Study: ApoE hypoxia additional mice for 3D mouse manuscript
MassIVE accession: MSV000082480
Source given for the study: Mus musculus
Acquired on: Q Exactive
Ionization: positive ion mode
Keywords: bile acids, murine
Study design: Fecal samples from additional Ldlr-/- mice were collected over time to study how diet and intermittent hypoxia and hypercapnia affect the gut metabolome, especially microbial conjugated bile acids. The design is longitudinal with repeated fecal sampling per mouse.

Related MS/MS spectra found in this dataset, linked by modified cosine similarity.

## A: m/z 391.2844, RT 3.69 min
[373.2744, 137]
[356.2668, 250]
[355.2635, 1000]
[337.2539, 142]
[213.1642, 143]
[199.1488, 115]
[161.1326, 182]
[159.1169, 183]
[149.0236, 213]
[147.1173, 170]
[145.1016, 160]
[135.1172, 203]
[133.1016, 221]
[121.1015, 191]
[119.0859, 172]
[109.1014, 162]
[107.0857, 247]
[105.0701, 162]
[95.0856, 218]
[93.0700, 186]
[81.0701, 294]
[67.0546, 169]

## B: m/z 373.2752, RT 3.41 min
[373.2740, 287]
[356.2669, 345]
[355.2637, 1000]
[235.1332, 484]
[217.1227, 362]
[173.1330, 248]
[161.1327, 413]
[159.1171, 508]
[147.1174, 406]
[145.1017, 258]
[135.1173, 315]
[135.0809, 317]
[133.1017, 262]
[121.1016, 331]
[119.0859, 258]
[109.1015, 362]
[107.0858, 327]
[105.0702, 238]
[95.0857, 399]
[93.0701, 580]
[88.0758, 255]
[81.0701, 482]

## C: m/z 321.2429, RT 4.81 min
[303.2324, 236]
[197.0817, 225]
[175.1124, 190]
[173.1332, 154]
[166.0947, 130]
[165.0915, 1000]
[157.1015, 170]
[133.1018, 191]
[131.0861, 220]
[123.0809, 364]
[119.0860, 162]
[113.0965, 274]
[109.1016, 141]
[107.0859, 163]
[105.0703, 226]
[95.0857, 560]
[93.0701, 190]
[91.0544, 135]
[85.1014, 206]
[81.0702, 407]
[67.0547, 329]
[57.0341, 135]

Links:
B to A: +18.0092, +H2O
C to B: +52.0323, +C4H4

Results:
A: cholic acid, C24H40O5, [M+H-H2O]+, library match (level 2). SMILES C(CC(C)C1CCC2C3C(O)CC4CC(O)CCC4(C)C3CC(O)C12C)C(=O)O
B: Composition C24H37O3+; not identified further.
C: Composition C20H33O3+; not identified further. Confidence 1.00.
